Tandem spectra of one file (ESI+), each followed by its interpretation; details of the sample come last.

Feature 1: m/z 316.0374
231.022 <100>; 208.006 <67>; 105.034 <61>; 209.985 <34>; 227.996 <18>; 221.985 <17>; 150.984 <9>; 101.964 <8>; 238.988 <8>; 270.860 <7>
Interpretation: Unknown. RT = 468 s

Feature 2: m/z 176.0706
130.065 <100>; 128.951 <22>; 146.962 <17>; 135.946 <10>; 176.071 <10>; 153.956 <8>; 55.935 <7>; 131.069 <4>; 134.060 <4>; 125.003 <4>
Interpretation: Best structure, with high confidence: Indole-3-acetic acid, O=C(O)Cc1c[nH]c2ccccc12 (C10H9NO2, [M+H]+). (p = 0.90). RT = 481 s.
Structure candidates for C10H9NO2 [M+H]+, most likely first: Indole-3-acetic acid, O=C(O)Cc1c[nH]c2ccccc12, p=0.90 | not listed, p=0.10
Peak assignments: 176.071: precursor | 134.060: C8H8NO+ | 130.065: C9H8N+ indolylmethyl (quinolinium)

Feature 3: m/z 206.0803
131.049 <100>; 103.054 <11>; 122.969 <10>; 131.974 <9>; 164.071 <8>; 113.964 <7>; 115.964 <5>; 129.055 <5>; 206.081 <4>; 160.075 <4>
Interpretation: The ion is C11H12NO3+. (p = 0.92). RT = 482 s.
Peak assignments: 206.081: precursor | 164.071: C9H10NO2+ | 131.049: C9H7O+ | 129.055: C6H9O3+ | 103.054: C8H7+

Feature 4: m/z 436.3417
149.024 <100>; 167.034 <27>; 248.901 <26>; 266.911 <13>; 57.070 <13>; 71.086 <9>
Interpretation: Ion C26H46NO4+, likely [M+NH4]+ of C26H42O4; structure open. (p = 0.90). RT = 493 s.
Structure candidates for C26H42O4 [M+NH4]+, most likely first: Dinonyl phthalate, CCCCCCCCCOC(=O)c1ccccc1C(=O)OCCCCCCCCC, p=0.11 | Octyl decyl phthalate, CCCCCCCCCCOC(=O)c1ccccc1C(=O)OCCCCCCCC, p=0.05 | 1-O-heptyl 2-O-undecyl benzene-1,2-dicarboxylate, CCCCCCCCCCCOC(=O)c1ccccc1C(=O)OCCCCCCC, p=0.04 | bis(2-ethylheptyl) benzene-1,2-dicarboxylate, CCCCCC(CC)COC(=O)c1ccccc1C(=O)OCC(CC)CCCCC, p=0.03 | not listed, p=0.77
Peak assignments: 167.034: C8H7O4+ | 149.024: C8H5O3+ | 71.086: C5H11+ | 57.070: C4H9+

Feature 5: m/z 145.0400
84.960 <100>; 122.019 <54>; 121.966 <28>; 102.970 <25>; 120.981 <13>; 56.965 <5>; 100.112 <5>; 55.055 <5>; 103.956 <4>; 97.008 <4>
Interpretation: Unassigned. RT = 509 s

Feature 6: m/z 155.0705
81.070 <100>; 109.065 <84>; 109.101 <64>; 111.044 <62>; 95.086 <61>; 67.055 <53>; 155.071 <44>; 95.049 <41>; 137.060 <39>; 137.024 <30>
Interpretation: The ion is C8H11O3+. (p = 1.00). RT = 513 s.
Peak assignments: 155.071: precursor | 137.060: C8H9O2+ | 111.044: C6H7O2+ | 109.065: C7H9O+ | 95.049: C6H7O+ | 81.070: C6H9+ | 67.055: C5H7+

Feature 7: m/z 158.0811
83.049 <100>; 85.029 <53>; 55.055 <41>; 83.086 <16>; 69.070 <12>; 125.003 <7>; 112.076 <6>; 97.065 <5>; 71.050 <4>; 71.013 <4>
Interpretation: The ion is C7H12NO3+. (p = 1.00). RT = 518 s.
Peak assignments: 112.076: C6H10NO+ | 97.065: C6H9O+ | 85.029: C4H5O2+ | 83.086: C6H11+ | 83.049: C5H7O+ | 71.050: C4H7O+ | 71.013: C3H3O2+ | 69.070: C5H9+ | 55.055: C4H7+

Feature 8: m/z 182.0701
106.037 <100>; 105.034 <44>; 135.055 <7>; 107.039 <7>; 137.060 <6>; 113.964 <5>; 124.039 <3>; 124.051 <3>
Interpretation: No confident match or formula. RT = 521 s

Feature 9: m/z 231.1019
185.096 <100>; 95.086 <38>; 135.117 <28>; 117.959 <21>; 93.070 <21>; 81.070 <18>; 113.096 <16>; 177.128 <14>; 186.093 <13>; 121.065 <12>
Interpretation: Ion C14H15O3+, likely [M+H]+ of C14H14O3; structure open. (p = 0.94). RT = 527 s.
Peak assignments: 185.096: C13H13O+ | 121.065: C8H9O+ | 95.086: C7H11+ | 93.070: C7H9+ | 81.070: C6H9+

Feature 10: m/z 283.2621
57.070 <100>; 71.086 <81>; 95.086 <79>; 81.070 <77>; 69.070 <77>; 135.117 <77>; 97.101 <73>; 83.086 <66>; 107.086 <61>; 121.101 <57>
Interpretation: The ion is C18H35O2+. (p = 1.00). RT = 538 s.
Peak assignments: 135.117: C10H15+ | 121.101: C9H13+ | 107.086: C8H11+ | 97.101: C7H13+ | 95.086: C7H11+ | 83.086: C6H11+ | 81.070: C6H9+ | 71.086: C5H11+ | 69.070: C5H9+ | 57.070: C4H9+

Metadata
Sample origin: Homo sapiens
MS platform: Q Exactive
Sample metadata: material: urine; method: C18 positive ESI, Q Exactive; extract: methanol; clinical group: healthy
Study: Amerindians UrbanizationGradient
Tags: feces, urine, skin, urban
